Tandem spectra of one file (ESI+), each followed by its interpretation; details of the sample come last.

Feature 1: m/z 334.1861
[95.085, 6%] = C7H11+
[97.028, 7%] = C5H5O2+
[109.028, 5%] = C6H5O2+
[137.095, 8%] = C9H13O+
[138.127, 8%] = C9H16N+
[154.122, 29%] = C9H16NO+
[166.122, 84%] = C10H16NO+
[167.125, 10%]
[178.122, 4%] = C11H16NO+
[196.133, 25%] = C11H18NO2+
[250.144, 5%] = C14H20NO3+ (loss of CH8O4)
[262.144, 45%] = C15H20NO3+ (loss of H8O4)
[263.147, 7%]
[280.154, 13%] = C15H22NO4+ (loss of 3 H2O)
[298.164, 18%] = C15H24NO5+ (loss of 2 H2O)
[316.175, 100%] = C15H26NO6+ (loss of H2O)
[317.179, 14%]
[334.185, 12%] = precursor
Call: Ion C15H28NO7+, likely [M+H]+ of C15H27NO7; structure open. (p = 0.91). Retention time: 56 s.

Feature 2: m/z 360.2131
[69.069, 15%] = C5H9+
[72.081, 20%] = C4H10N+
[86.096, 100%] = C5H12N+
[87.099, 10%]
[116.071, 12%]
[123.048, 10%]
[129.100, 13%]
[130.047, 21%]
[148.059, 51%] = C5H10NO4+
[183.145, 8%]
[185.056, 9%]
[185.165, 94%] = C10H21N2O+
[186.167, 12%]
[216.120, 12%]
[230.138, 19%] = C11H20NO4+
[247.127, 30%] = C10H19N2O5+
[278.108, 10%]
[358.198, 12%]
Call: Ion C16H30N3O6+, likely [M+H]+ of C16H29N3O6; structure open. (p = 0.94). Retention time: 37 s.

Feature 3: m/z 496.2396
[85.028, 6%] = C4H5O2+
[154.122, 16%] = C9H16NO+
[166.122, 31%] = C10H16NO+
[172.135, 9%]
[196.130, 5%]
[232.129, 6%]
[250.146, 14%]
[262.146, 22%]
[263.145, 6%]
[280.151, 13%]
[298.167, 22%]
[316.175, 100%] = C15H26NO6+
[317.180, 24%]
[318.179, 10%]
[460.213, 5%]
[478.228, 78%] = C21H36NO11+ (loss of H2O)
[479.233, 19%]
[496.236, 15%] = precursor
Call: Ion C21H38NO12+, likely [M+H]+ of C21H37NO12; structure open. Class: Organooxygen compounds. (p = 0.98). Retention time: 65 s.

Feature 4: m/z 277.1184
[84.082, 5%]
[103.054, 16%] = C8H7+
[107.049, 6%] = C7H7O+
[116.070, 6%] = C5H10NO2+
[118.065, 7%] = C8H8N+
[120.079, 10%]
[131.050, 12%]
[132.056, 13%] = C9H8O+•
[133.052, 6%]
[136.075, 14%] = C8H10NO+
[168.081, 38%] = C12H10N+
[184.053, 8%]
[185.107, 100%] = C12H13N2+ (loss of C2H4O4)
[190.124, 9%]
[200.067, 6%]
[231.112, 90%] = C13H15N2O2+ (loss of CH2O2)
[232.115, 20%]
[277.120, 25%] = precursor
Call: Ion C14H17N2O4+, likely [M+H]+ of C14H16N2O4; structure open. Class: Carboxylic acids and derivatives. (p = 0.94). Retention time: 45 s.
Structure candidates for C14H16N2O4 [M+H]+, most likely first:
  N#CCCC(NC(Cc1ccccc1)C(=O)O)C(=O)O (in silico), p=16%
  not listed, p=84%

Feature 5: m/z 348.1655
[97.028, 26%] = C5H5O2+
[137.095, 8%] = C9H13O+
[138.127, 20%] = C9H16N+
[154.122, 57%] = C9H16NO+
[164.107, 7%] = C10H14NO+
[166.122, 100%] = C10H16NO+
[167.126, 10%]
[196.133, 30%] = C11H18NO2+
[220.133, 17%] = C13H18NO2+
[232.133, 11%] = C14H18NO2+
[248.129, 8%]
[250.142, 8%] = C14H20NO3+ (loss of CH6O5)
[276.125, 9%]
[294.133, 79%] = C15H20NO5+ (loss of 3 H2O)
[295.137, 9%]
[312.144, 37%] = C15H22NO6+ (loss of 2 H2O)
[330.154, 33%] = C15H24NO7+ (loss of H2O)
[348.165, 56%] = precursor
Call: Ion C15H26NO8+, likely [M+H]+ of C15H25NO8; structure open. (p = 0.96). Retention time: 62 s.
Structure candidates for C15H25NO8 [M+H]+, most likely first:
  O=C(O)CC1(CNC(=O)C2OC(O)C(O)C(O)C2O)CCCCC1 (in silico), p=14%
  O=C(O)CC1(CNC2OC(C(=O)O)C(O)C(O)C2O)CCCCC1 (in silico), p=3%
  not listed, p=83%

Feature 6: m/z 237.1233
[84.079, 14%]
[86.096, 10%] = C5H12N+
[94.064, 11%] = C6H8N+
[107.050, 22%] = C7H7O+
[109.075, 31%]
[118.064, 9%] = C8H8N+
[119.073, 10%]
[120.080, 22%] = C8H10N+
[130.064, 10%] = C9H8N+
[132.080, 15%] = C9H10N+
[133.089, 12%]
[146.096, 16%] = C10H12N+ (loss of C2H5NO3)
[148.112, 100%] = C10H14N+ (loss of C2H3NO3)
[158.096, 14%] = C11H12N+ (loss of CH5NO3)
[169.097, 16%] = C8H13N2O2+ (loss of C4H4O)
[175.122, 31%] = C11H15N2+ (loss of CH2O3)
[192.064, 9%] = C10H10NO3+ (loss of C2H7N)
[193.136, 10%]
Call: Ion formula C12H17N2O3+; adduct and structure open. (p = 0.90). Retention time: 41 s.

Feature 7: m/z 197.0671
[84.080, 2%]
[105.044, 3%]
[112.052, 3%]
[134.097, 6%]
[140.045, 100%] = C5H6N3O2+ (loss of C2H3NO)
[166.023, 2%] = C6H4N3O3+ (loss of CH5N)
[182.043, 10%] = C6H6N4O3+•
[197.066, 20%] = precursor
Call: [M+H]+, C7H8N4O3, O=c1[nH]c2[nH]c(=O)n(C)c(=O)c2n1C, 1,7-dimethyluric acid [level 2]. Compound class: Organoheterocyclic compounds > Imidazopyrimidines. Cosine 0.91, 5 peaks. Retention time: 46 s.

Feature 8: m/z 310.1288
[87.031, 22%]
[91.054, 18%] = C7H7+
[110.072, 14%]
[112.039, 16%] = C5H6NO2+
[120.080, 100%] = C8H10N+
[127.038, 18%] = C6H7O3+
[130.064, 18%] = C9H8N+
[132.080, 89%] = C9H10N+
[136.074, 31%] = C8H10NO+
[161.067, 16%]
[162.089, 18%]
[166.088, 24%]
[210.050, 14%]
[244.092, 15%] = C11H16O6+•
[246.112, 22%] = C14H16NO3+ (loss of CH2O2 + H2O)
[264.123, 69%] = C14H18NO4+ (loss of CH2O2)
[265.126, 18%]
[292.117, 27%] = C15H18NO5+ (loss of H2O)
Call: Ion formula C15H20NO6+; adduct and structure open. Class: Carboxylic acids and derivatives. (p = 0.99). Retention time: 29 s.

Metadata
Sample origin: Homo sapiens
MS platform: maXis
Preparation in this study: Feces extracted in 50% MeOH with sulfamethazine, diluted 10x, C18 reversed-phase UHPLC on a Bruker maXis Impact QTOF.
Treatment: no buffer
Clinical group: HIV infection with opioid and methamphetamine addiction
Extract: 50% methanol
Material: feces
Method: C18 RP-UHPLC, Bruker maXis Impact
Project: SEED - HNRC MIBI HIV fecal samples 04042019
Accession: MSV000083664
